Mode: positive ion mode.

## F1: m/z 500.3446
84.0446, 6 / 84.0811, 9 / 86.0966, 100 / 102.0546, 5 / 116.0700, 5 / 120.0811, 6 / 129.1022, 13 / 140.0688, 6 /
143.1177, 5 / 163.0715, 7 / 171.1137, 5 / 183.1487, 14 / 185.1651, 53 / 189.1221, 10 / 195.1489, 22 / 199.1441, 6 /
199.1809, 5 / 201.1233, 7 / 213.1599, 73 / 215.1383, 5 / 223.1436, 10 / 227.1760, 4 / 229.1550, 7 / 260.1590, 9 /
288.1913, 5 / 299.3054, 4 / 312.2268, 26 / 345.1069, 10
C24H46N5O6+; most likely C24H45N5O6 as [M+H]+. No structure assigned. Elutes at 265 s.
Peak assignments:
84.0446 C4H6NO+
84.0811 C5H10N+
86.0966 C5H12N+
102.0546 C4H8NO2+
116.0700 C5H10NO2+
120.0811 C8H10N+
129.1022 C6H13N2O+
143.1177 C7H15N2O+
163.0715 C5H11N2O4+
171.1137 C8H15N2O2+
183.1487 C10H19N2O+
185.1651 C10H21N2O+
195.1489 C11H19N2O+
199.1441 C10H19N2O2+
199.1809 C11H23N2O+
201.1233 C9H17N2O3+
213.1599 C11H21N2O2+
215.1383 C10H19N2O3+
223.1436 C12H19N2O2+
227.1760 C12H23N2O2+
229.1550 C11H21N2O3+
288.1913 C13H26N3O4+
299.3054 C18H39N2O+

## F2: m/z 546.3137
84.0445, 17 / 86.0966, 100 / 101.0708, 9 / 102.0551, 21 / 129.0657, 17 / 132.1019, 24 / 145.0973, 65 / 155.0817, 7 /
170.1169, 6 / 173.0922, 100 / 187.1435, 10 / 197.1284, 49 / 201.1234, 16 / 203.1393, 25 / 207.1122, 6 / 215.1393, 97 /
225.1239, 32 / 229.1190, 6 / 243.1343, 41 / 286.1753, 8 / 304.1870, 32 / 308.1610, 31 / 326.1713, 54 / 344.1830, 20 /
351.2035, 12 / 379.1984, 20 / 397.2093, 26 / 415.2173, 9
C24H44N5O9+; most likely C24H43N5O9 as [M+H]+. No structure assigned. Class: Carboxylic acids and derivatives. Elutes at 256 s.
Peak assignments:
84.0445 C4H6NO+
86.0966 C5H12N+
101.0708 C4H9N2O+
102.0551 C4H8NO2+
129.0657 C5H9N2O2+
132.1019 C6H14NO2+
145.0973 C6H13N2O2+
155.0817 C7H11N2O2+
170.1169 C9H16NO2+
173.0922 C7H13N2O3+
187.1435 C9H19N2O2+
197.1284 C10H17N2O2+
201.1234 C9H17N2O3+
203.1393 C9H19N2O3+
207.1122 C11H15N2O2+
215.1393 C10H19N2O3+
225.1239 C11H17N2O3+
229.1190 C10H17N2O4+
243.1343 C11H19N2O4+
286.1753 C13H24N3O4+
304.1870 C13H26N3O5+
308.1610 C15H22N3O4+
326.1713 C15H24N3O5+
344.1830 C17H28O7+•
351.2035 C17H27N4O4+
379.1984 C20H29NO6+•
397.2093 C18H29N4O6+

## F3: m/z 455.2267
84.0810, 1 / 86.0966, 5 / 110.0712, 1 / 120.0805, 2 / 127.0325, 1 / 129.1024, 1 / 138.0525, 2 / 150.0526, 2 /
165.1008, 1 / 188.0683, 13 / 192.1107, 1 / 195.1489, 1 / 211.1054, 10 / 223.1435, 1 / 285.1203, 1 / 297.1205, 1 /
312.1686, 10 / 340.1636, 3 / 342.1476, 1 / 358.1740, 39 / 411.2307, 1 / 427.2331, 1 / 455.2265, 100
C22H32N4NaO5+; most likely C22H32N4O5 as [M+Na]+. No structure assigned. Elutes at 265 s.
Peak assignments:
86.0966 C5H12N+
120.0805 C8H10N+
138.0525 C5H9NNaO2+
150.0526 C6H9NNaO2+
188.0683 C9H11NNaO2+
211.1054 C8H16N2NaO3+
312.1686 C16H23N3NaO2+
340.1636 C17H23N3NaO3+
358.1740 C17H25N3NaO4+ (C5H7NO lost)
455.2265 precursor

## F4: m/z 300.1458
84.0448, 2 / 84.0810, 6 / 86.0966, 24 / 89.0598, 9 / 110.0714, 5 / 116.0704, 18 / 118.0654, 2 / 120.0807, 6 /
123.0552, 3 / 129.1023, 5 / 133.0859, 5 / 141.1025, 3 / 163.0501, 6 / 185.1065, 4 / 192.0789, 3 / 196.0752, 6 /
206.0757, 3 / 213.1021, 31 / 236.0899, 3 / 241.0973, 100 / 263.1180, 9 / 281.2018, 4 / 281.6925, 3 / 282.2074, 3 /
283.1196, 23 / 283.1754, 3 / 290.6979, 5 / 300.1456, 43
C15H18N5O2+; most likely C15H17N5O2 as [M+H]+. No structure assigned. Elutes at 260 s.
Peak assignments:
84.0810 C5H10N+
86.0966 C5H12N+
110.0714 C5H8N3+
116.0704 C5H10NO2+
120.0807 C8H10N+
129.1023 C6H13N2O+
163.0501 C8H7N2O2+
185.1065 C12H13N2+
196.0752 C13H10NO+
213.1021 C13H13N2O+ (C2H5N3O lost)
241.0973 C14H13N2O2+ (CH5N3 lost)
283.1196 C15H15N4O2+ (NH3 lost)
300.1456 precursor
Candidates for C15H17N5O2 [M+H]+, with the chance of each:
0.11 N=C(N)NCCC=c1[nH]c(=O)c(=Cc2ccccc2)[nH]c1=O (in silico)
0.05 NC(N)=NCCC=C1NC(=O)N(C=Cc2ccccc2)C1=O
0.84 other

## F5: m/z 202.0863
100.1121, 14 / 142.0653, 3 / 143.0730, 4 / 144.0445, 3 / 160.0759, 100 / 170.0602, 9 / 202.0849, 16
The ion is C12H12NO2+. Class: Indoles and derivatives. Elutes at 255 s.
Peak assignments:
160.0759 C10H10NO+ (C2H2O lost)
170.0602 C11H8NO+ (CH4O lost)
202.0849 precursor

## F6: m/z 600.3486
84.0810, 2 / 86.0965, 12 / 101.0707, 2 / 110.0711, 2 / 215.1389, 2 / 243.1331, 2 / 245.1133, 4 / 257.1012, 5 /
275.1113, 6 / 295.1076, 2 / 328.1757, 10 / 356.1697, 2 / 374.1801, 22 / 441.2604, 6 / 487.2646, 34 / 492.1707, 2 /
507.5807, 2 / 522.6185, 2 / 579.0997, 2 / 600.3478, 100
C28H47N7NaO6+; most likely C28H47N7O6 as [M+Na]+. No structure assigned. Class: Polypeptides. Elutes at 251 s.
Peak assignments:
84.0810 C5H10N+
86.0965 C5H12N+
101.0707 C4H9N2O+
110.0711 C5H8N3+
215.1389 C10H19N2O3+
243.1331 C10H16N6Na+
245.1133 C10H17N2O5+
275.1113 C11H16N4NaO3+
295.1076 C17H15N2O3+
356.1697 C16H23N5NaO3+
374.1801 C16H25N5NaO4+
487.2646 C22H36N6NaO5+
600.3478 precursor

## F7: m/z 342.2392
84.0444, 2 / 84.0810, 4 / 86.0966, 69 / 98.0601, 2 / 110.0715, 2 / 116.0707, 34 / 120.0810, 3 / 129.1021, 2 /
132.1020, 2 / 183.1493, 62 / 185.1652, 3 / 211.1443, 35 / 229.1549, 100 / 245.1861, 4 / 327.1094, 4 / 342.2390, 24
[M+H]+ of C17H31N3O4: diprotin A, CCC(C)C(N)C(=O)N1CCCC1C(=O)NC(C(=O)O)C(C)CC, or an isomer much like it. Class: Carboxylic acids and derivatives. Elutes at 260 s.
Peak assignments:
86.0966 C5H12N+
116.0707 C5H10NO2+
183.1493 C10H19N2O+
211.1443 C11H19N2O2+
229.1549 C11H21N2O3+
342.2390 precursor
Candidates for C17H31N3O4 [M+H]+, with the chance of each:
0.19 diprotin A, CCC(C)C(N)C(=O)N1CCCC1C(=O)NC(C(=O)O)C(C)CC
0.07 Leu-Pro-Ile, CCC(C)C(NC(=O)C1CCCN1C(=O)C(N)CC(C)C)C(=O)O
0.06 Ile-Pro-Leu, CCC(C)C(N)C(=O)N1CCCC1C(=O)NC(CC(C)C)C(=O)O
0.05 Leu-Pro-Leu, CC(C)CC(N)C(=O)N1CCCC1C(=O)NC(CC(C)C)C(=O)O
0.63 other

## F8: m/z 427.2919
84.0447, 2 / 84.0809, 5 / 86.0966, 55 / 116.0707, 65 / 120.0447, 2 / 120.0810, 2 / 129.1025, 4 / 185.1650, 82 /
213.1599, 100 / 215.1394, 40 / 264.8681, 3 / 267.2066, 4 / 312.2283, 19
C21H39N4O5+; most likely C21H38N4O5 as [M+H]+. No structure assigned. Elutes at 250 s.
Peak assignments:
84.0809 C5H10N+
86.0966 C5H12N+
116.0707 C5H10NO2+
129.1025 C6H13N2O+
185.1650 C10H21N2O+
213.1599 C11H21N2O2+
215.1394 C10H19N2O3+
267.2066 C15H27N2O2+
312.2283 C16H30N3O3+
Candidates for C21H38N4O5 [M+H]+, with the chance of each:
0.05 CC(C)CC(N)C(=O)NC(C(=O)NC(C(=O)N1CCCC1C(=O)O)C(C)C)C(C)C (in silico)
0.05 CCC(C)C(N)C(=O)NC(C(=O)NC(C(=O)N1CCCC1C(=O)O)C(C)C)C(C)C (in silico)
0.90 other

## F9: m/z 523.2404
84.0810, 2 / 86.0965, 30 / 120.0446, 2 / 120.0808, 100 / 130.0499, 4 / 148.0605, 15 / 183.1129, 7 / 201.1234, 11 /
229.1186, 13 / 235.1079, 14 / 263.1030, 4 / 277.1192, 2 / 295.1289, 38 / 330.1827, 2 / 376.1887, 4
C24H35N4O9+; most likely C24H34N4O9 as [M+H]+. No structure assigned. Elutes at 250 s.
Peak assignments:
86.0965 C5H12N+
120.0808 C8H10N+
130.0499 C5H8NO3+
148.0605 C5H10NO4+
183.1129 C9H15N2O2+
201.1234 C9H17N2O3+
229.1186 C10H17N2O4+
235.1079 C12H15N2O3+
263.1030 C13H15N2O4+
295.1289 C14H19N2O5+
Candidates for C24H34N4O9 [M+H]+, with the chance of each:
0.15 CC(C)CC(N)C(=O)NC(CC(=O)O)C(=O)NC(Cc1ccccc1)C(=O)NC(CCC(=O)O)C(=O)O (in silico)
0.03 CCC(C)C(N)C(=O)NC(CC(=O)O)C(=O)NC(Cc1ccccc1)C(=O)NC(CCC(=O)O)C(=O)O (in silico)
0.82 other

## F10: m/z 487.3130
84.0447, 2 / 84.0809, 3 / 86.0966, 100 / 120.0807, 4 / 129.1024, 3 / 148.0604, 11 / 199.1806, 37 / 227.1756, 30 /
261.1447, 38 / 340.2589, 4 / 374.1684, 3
C23H43N4O7+; most likely C23H42N4O7 as [M+H]+. No structure assigned. Elutes at 261 s.
Peak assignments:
86.0966 C5H12N+
148.0604 C5H10NO4+
199.1806 C11H23N2O+
227.1756 C12H23N2O2+
261.1447 C11H21N2O5+

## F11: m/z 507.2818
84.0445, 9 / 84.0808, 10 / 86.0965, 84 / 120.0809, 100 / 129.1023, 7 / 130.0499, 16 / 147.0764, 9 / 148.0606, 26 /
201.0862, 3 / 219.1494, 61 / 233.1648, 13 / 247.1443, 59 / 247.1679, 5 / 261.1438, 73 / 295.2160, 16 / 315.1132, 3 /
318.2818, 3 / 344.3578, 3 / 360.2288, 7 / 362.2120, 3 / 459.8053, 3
C25H39N4O7+; most likely C25H38N4O7 as [M+H]+. No structure assigned. Class: Polypeptides. Elutes at 267 s.
Peak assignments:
84.0445 C4H6NO+
84.0808 C5H10N+
86.0965 C5H12N+
120.0809 C8H10N+
129.1023 C6H13N2O+
130.0499 C5H8NO3+
147.0764 C5H11N2O3+
148.0606 C5H10NO4+
219.1494 C13H19N2O+
233.1648 C14H21N2O+
247.1443 C14H19N2O2+
261.1438 C11H21N2O5+
360.2288 C20H30N3O3+
Candidates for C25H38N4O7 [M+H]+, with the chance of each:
0.18 CC(C)CC(NC(=O)C(NC(=O)C(N)Cc1ccccc1)C(C)C)C(=O)NC(CCC(=O)O)C(=O)O (in silico)
0.03 CCC(C)C(NC(=O)C(NC(=O)C(N)Cc1ccccc1)C(C)C)C(=O)NC(CCC(=O)O)C(=O)O (in silico)
0.79 other

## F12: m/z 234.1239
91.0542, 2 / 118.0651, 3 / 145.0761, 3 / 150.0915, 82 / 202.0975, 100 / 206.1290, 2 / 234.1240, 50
C12H16N3O2+; most likely C12H15N3O2 as [M+H]+. No structure assigned. Elutes at 256 s.
Peak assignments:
150.0915 C9H12NO+ (C3H4N2O lost)
202.0975 C11H12N3O+ (CH4O lost)
234.1240 precursor
Candidates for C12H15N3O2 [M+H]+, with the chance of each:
0.16 5-(methoxymethyl)-2-methylimino-5-phenylimidazolidin-4-one, CN=C1NC(=O)C(COC)(c2ccccc2)N1
0.05 5-[4-(methoxymethyl)phenyl]-2-methyliminoimidazolidin-4-one, CN=C1NC(=O)C(c2ccc(COC)cc2)N1
0.03 COC1(Cc2ccccc2)N=C(N)N(C)C1=O (in silico)
0.76 other

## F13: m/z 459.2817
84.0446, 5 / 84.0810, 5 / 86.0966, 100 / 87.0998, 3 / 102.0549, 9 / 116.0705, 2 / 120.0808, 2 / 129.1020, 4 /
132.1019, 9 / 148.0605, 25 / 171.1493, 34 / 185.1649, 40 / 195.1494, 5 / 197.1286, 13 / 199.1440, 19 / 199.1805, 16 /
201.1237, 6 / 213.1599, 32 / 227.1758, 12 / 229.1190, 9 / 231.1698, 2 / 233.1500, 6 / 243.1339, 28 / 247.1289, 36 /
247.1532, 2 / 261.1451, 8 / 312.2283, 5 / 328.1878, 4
C21H39N4O7+; most likely C21H38N4O7 as [M+H]+. No structure assigned. Elutes at 251 s.
Peak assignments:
84.0446 C4H6NO+
84.0810 C5H10N+
86.0966 C5H12N+
102.0549 C4H8NO2+
132.1019 C6H14NO2+
148.0605 C5H10NO4+
171.1493 C9H19N2O+
185.1649 C10H21N2O+
195.1494 C11H19N2O+
197.1286 C10H17N2O2+
199.1440 C10H19N2O2+
199.1805 C11H23N2O+
201.1237 C9H17N2O3+
213.1599 C11H21N2O2+
227.1758 C12H23N2O2+
229.1190 C10H17N2O4+
233.1500 C10H21N2O4+
243.1339 C11H19N2O4+
247.1289 C10H19N2O5+
261.1451 C11H21N2O5+
312.2283 C16H30N3O3+

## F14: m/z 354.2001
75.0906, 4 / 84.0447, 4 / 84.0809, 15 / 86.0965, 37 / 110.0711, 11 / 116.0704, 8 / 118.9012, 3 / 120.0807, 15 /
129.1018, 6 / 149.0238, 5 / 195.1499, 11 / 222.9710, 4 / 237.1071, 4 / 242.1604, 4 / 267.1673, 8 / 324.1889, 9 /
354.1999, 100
C15H29N3NaO5+; most likely C15H29N3O5 as [M+Na]+. No structure assigned. Another ion of the same compound would help confirm this. Elutes at 269 s.
Peak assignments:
84.0447 C4H6NO+
84.0809 C5H10N+
86.0965 C5H12N+
110.0711 C5H8N3+
116.0704 C5H10NO2+
120.0807 C8H10N+
129.1018 C6H13N2O+
149.0238 C8H5O3+
195.1499 C11H19N2O+
267.1673 C12H24N2NaO3+ (C3H5NO2 lost)
324.1889 C14H27N3NaO4+ (CH2O lost)
354.1999 precursor

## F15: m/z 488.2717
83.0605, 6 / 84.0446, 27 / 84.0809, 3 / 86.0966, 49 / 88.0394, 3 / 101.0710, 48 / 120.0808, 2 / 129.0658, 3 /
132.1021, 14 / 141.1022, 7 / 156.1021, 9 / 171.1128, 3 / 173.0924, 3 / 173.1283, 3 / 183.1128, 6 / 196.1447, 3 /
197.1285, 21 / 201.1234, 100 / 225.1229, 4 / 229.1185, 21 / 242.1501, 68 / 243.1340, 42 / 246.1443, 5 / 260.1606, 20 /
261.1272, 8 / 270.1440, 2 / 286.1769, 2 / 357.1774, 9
C21H38N5O8+; most likely C21H37N5O8 as [M+H]+. No structure assigned. Elutes at 264 s.
Peak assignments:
83.0605 C4H7N2+
84.0446 C4H6NO+
86.0966 C5H12N+
101.0710 C4H9N2O+
132.1021 C6H14NO2+
141.1022 C7H13N2O+
156.1021 C8H14NO2+
183.1128 C9H15N2O2+
197.1285 C10H17N2O2+
201.1234 C9H17N2O3+
229.1185 C10H17N2O4+
242.1501 C11H20N3O3+
243.1340 C11H19N2O4+
246.1443 C10H20N3O4+
260.1606 C11H22N3O4+
357.1774 C15H25N4O6+

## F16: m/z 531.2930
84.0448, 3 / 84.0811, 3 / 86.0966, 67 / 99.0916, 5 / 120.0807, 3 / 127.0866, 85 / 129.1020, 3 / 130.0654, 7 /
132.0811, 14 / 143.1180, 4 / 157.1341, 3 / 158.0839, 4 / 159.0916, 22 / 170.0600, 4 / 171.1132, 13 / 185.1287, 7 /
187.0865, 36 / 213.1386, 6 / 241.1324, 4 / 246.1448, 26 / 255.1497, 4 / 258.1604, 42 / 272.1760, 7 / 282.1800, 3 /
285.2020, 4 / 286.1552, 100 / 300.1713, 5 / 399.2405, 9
C26H39N6O6+; most likely C26H38N6O6 as [M+H]+. No structure assigned. Class: Polypeptides. Elutes at 269 s.
Peak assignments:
86.0966 C5H12N+
99.0916 C5H11N2+
127.0866 C6H11N2O+
130.0654 C9H8N+
132.0811 C9H10N+
159.0916 C10H11N2+
171.1132 C8H15N2O2+
185.1287 C9H17N2O2+
187.0865 C11H11N2O+
213.1386 C14H17N2+
246.1448 C10H20N3O4+
255.1497 C16H19N2O+
258.1604 C15H20N3O+
272.1760 C16H22N3O+
286.1552 C16H20N3O2+
300.1713 C17H22N3O2+

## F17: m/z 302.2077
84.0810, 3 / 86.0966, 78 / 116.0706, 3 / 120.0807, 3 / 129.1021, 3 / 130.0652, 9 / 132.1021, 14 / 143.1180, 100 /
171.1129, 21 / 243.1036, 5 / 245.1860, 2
C14H28N3O4+; most likely C14H27N3O4 as [M+H]+. No structure assigned. Elutes at 258 s.
Peak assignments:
86.0966 C5H12N+
130.0652 C9H8N+
132.1021 C6H14NO2+
143.1180 C7H15N2O+
171.1129 C8H15N2O2+
Candidates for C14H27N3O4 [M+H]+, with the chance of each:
0.17 Gly-Ile-Ile, CCC(C)C(NC(=O)C(NC(=O)CN)C(C)CC)C(=O)O
0.05 Gly-Leu-Ile, CCC(C)C(NC(=O)C(CC(C)C)NC(=O)CN)C(=O)O
0.04 Gly-Ile-Leu, CCC(C)C(NC(=O)CN)C(=O)NC(CC(C)C)C(=O)O
0.74 other

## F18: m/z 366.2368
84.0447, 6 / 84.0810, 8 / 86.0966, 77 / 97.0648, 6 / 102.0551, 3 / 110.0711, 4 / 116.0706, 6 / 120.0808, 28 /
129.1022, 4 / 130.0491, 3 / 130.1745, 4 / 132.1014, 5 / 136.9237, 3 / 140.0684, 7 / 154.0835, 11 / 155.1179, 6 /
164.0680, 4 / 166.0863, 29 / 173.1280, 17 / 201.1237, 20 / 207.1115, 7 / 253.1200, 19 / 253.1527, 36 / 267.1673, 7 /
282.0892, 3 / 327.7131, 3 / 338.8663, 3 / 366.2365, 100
C17H33N3NaO4+; most likely C17H33N3O4 as [M+Na]+. No structure assigned. Elutes at 268 s.
Peak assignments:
84.0447 C4H6NO+
84.0810 C5H10N+
86.0966 C5H12N+
97.0648 C6H9O+
110.0711 C5H8N3+
116.0706 C5H10NO2+
120.0808 C8H10N+
129.1022 C6H13N2O+
132.1014 C6H14NO2+
140.0684 C5H11NNaO2+
154.0835 C6H13NNaO2+
155.1179 C8H15N2O+
164.0680 C7H11NNaO2+
166.0863 C9H12NO2+
173.1280 C8H17N2O2+
201.1237 C9H17N2O3+
207.1115 C9H16N2NaO2+
253.1527 C11H22N2NaO3+
267.1673 C12H24N2NaO3+ (C5H9NO lost)
366.2365 precursor

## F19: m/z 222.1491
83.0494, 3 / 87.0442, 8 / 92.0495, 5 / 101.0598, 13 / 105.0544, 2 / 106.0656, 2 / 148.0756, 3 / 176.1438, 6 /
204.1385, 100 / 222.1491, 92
The ion is C13H20NO2+. Elutes at 257 s.
Peak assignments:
87.0442 C4H7O2+
92.0495 C6H6N+
101.0598 C5H9O2+
176.1438 C12H18N+ (CH2O2 lost)
204.1385 C13H18NO+ (H2O lost)
222.1491 precursor

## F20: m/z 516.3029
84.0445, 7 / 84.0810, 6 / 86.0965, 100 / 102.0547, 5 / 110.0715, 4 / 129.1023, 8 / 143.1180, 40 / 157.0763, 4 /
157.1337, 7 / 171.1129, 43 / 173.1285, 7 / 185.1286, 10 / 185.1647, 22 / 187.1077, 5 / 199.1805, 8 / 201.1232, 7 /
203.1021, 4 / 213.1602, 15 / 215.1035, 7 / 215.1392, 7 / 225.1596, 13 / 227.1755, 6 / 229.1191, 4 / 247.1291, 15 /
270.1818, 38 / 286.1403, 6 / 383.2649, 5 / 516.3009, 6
C23H42N5O8+; most likely C23H41N5O8 as [M+H]+. No structure assigned. Elutes at 253 s.
Peak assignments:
84.0445 C4H6NO+
84.0810 C5H10N+
86.0965 C5H12N+
102.0547 C4H8NO2+
129.1023 C6H13N2O+
143.1180 C7H15N2O+
157.0763 C10H9N2+
157.1337 C8H17N2O+
171.1129 C8H15N2O2+
173.1285 C8H17N2O2+
185.1286 C9H17N2O2+
185.1647 C10H21N2O+
187.1077 C8H15N2O3+
199.1805 C11H23N2O+
201.1232 C9H17N2O3+
203.1021 C8H15N2O4+
213.1602 C11H21N2O2+
215.1035 C9H15N2O4+
215.1392 C10H19N2O3+
225.1596 C12H21N2O2+
227.1755 C12H23N2O2+
229.1191 C10H17N2O4+
247.1291 C10H19N2O5+
270.1818 C13H24N3O3+
286.1403 C12H20N3O5+
516.3009 precursor

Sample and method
Species named by the depositors: Coral
MS platform: Q Exactive
Dataset: Coral Organelles
